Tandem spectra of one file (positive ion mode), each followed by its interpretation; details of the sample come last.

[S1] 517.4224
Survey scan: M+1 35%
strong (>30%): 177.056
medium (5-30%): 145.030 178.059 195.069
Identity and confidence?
The ion is C33H57O4+. Retention 302 s. Energy setting: 20.
Peaks:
  177.056: C10H9O3+

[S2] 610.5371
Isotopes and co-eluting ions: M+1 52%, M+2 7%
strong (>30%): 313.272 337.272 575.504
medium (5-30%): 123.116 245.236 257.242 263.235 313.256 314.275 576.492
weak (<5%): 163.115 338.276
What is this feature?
Head-group and chain ions give diacylglycerol: DG 16:0_18:2, C37H68O5, [M+NH4]+. Chain lengths come from the fragments; sn-positions and double-bond positions are open. Retention 304 s. Energy setting: 20.
Peaks:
  575.504: C37H67O4+
  337.272: C21H37O3+
  313.272: C19H37O3+
  263.235: C18H31O+
  123.116: C9H15+

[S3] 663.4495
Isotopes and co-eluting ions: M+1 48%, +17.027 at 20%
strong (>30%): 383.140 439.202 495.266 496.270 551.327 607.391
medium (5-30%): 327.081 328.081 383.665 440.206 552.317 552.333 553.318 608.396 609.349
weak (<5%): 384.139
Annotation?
C42H63O4P, seen as [M+H]+. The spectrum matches Tris(2,4-di-tert-butylphenyl)phosphate, CC(C)(C)c1ccc(OP(=O)(Oc2ccc(C(C)(C)C)cc2C(C)(C)C)Oc2ccc(C(C)(C)C)cc2C(C)(C)C)c(C(C)(C)C)c1 (MSI level 2). Retention 305 s. Energy setting: 20.
Peaks:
  607.391: C38H56O4P+
  551.327: C34H48O4P+
  495.266: C30H40O4P+
  439.202: C26H32O4P+
  383.140: C22H24O4P+

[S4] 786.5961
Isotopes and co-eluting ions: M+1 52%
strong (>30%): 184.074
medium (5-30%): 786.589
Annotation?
The ion is C44H85NO8P+. Retention 295 s. Energy setting: 20.

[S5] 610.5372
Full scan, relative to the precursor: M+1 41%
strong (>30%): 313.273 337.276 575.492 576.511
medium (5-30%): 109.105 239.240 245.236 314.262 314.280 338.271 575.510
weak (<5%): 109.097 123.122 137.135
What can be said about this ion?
The ion is C37H72NO5+. Retention 306 s. Energy setting: 20.
Peaks:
  575.510: C37H67O4+
  338.271: C20H36NO3+
  337.276: C21H37O3+
  313.273: C19H37O3+
  239.240: C16H31O+

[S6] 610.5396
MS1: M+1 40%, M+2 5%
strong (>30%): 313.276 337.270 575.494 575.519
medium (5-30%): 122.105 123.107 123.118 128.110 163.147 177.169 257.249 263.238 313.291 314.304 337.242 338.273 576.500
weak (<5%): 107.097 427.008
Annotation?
The ion is C37H72NO5+. Retention 306 s. Energy setting: 20.
Peaks:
  337.270: C21H37O3+
  314.304: C19H40NO2+
  313.291: C23H37+
  313.276: C19H37O3+
  263.238: C18H31O+
  257.249: C16H33O2+
  163.147: C12H19+
  123.118: C9H15+

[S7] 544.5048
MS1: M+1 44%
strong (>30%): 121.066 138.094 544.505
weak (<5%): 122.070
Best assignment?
The ion is C36H66NO2+. Retention 298 s. Energy setting: 20.
Peaks:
  544.505: C36H66NO2+ precursor
  121.066: C8H9O+

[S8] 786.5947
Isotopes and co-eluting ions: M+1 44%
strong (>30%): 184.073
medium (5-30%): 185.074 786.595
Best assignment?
The ion is C44H85NO8P+. Likely class: Glycerophospholipids. Retention 295 s. Energy setting: 20.
Peaks:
  786.595: C44H85NO8P+ precursor
  184.073: C5H15NO4P+

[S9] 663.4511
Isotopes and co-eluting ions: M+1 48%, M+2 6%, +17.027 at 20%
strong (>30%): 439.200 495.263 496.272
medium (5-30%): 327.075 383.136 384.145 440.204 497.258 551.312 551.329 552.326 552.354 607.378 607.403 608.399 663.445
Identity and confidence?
Formula C42H63O4P, ion [M+H]+. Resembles Tris(2,4-di-tert-butylphenyl)phosphate (CC(C)(C)c1ccc(OP(=O)(Oc2ccc(C(C)(C)C)cc2C(C)(C)C)Oc2ccc(C(C)(C)C)cc2C(C)(C)C)c(C(C)(C)C)c1) but not peak for peak; possibly an isomer. Retention 305 s. Energy setting: 20.
Peaks:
  551.329: C34H48O4P+
  495.263: C30H40O4P+
  439.200: C26H32O4P+
  327.075: C18H16O4P+

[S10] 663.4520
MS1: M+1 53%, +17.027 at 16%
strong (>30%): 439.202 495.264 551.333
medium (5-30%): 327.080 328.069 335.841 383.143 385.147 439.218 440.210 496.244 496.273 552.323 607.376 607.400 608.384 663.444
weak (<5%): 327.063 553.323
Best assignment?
Formula C42H63O4P, ion [M+H]+. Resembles Tris(2,4-di-tert-butylphenyl)phosphate (CC(C)(C)c1ccc(OP(=O)(Oc2ccc(C(C)(C)C)cc2C(C)(C)C)Oc2ccc(C(C)(C)C)cc2C(C)(C)C)c(C(C)(C)C)c1) but not peak for peak; possibly an isomer. Retention 306 s. Energy setting: 20.
Peaks:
  551.333: C34H48O4P+
  495.264: C30H40O4P+
  439.202: C26H32O4P+
  383.143: C22H24O4P+

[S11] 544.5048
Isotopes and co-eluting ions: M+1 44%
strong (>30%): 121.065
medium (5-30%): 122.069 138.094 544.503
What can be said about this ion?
The ion is C36H66NO2+. Likely class: Phenols. Retention 298 s. Energy setting: 20.
Peaks:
  544.503: C36H66NO2+ precursor
  121.065: C8H9O+

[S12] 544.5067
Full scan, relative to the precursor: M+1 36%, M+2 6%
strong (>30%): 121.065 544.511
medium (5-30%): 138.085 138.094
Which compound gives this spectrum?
The ion is C36H66NO2+. Retention 301 s. Energy setting: 20.
Peaks:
  544.511: C36H66NO2+ precursor
  121.065: C8H9O+

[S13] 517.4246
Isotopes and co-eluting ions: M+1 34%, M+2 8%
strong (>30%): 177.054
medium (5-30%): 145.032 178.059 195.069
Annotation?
No confident match or formula. Retention 303 s. Energy setting: 20.

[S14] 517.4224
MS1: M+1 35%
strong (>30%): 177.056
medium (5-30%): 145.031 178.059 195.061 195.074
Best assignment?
No annotation. Retention 303 s. Energy setting: 20.

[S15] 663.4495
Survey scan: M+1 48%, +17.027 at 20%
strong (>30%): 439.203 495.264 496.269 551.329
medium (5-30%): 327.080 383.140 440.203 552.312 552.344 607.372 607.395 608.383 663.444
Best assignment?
[M+H]+ of C42H63O4P. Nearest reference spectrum Tris(2,4-di-tert-butylphenyl)phosphate, CC(C)(C)c1ccc(OP(=O)(Oc2ccc(C(C)(C)C)cc2C(C)(C)C)Oc2ccc(C(C)(C)C)cc2C(C)(C)C)c(C(C)(C)C)c1; the fit is partial, so an isomer is as likely. Retention 304 s. Energy setting: 20.
Peaks:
  607.395: C38H56O4P+
  551.329: C34H48O4P+
  495.264: C30H40O4P+
  439.203: C26H32O4P+
  383.140: C22H24O4P+

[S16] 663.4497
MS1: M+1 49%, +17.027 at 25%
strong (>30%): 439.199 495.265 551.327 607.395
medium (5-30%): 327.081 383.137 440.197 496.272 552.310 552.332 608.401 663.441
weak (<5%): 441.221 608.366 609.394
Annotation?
[M+H]+, C42H63O4P, CC(C)(C)c1ccc(OP(=O)(Oc2ccc(C(C)(C)C)cc2C(C)(C)C)Oc2ccc(C(C)(C)C)cc2C(C)(C)C)c(C(C)(C)C)c1, Tris(2,4-di-tert-butylphenyl)phosphate [level 2] A positional isomer or stereoisomer could give the same spectrum. Retention 303 s. Energy setting: 20.
Peaks:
  607.395: C38H56O4P+
  551.327: C34H48O4P+
  495.265: C30H40O4P+
  439.199: C26H32O4P+
  383.137: C22H24O4P+

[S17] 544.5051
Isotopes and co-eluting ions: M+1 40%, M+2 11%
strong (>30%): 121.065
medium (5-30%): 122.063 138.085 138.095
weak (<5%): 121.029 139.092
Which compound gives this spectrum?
The ion is C36H66NO2+. Retention 302 s. Energy setting: 20.
Peaks:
  121.065: C8H9O+
  121.029: C7H5O2+

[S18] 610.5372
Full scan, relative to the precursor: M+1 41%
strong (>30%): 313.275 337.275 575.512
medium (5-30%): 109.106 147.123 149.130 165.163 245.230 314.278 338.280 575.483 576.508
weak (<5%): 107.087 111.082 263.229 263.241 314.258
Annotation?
Likely formula C37H68O5 ([M+NH4]+, ion C37H72NO5+). Likely class: Glycerolipids. Retention 305 s. Energy setting: 20.
Peaks:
  337.275: C21H37O3+
  313.275: C19H37O3+
  165.163: C12H21+
  111.082: C7H11O+
  107.087: C8H11+

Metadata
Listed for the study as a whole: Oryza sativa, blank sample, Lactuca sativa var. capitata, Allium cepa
MS platform: Waters Xevo G2 Q-Tof
Sample: organism: Solanum tuberosum; tissue: subterranean tuber epidermis; cultivar: Danshaku
Title: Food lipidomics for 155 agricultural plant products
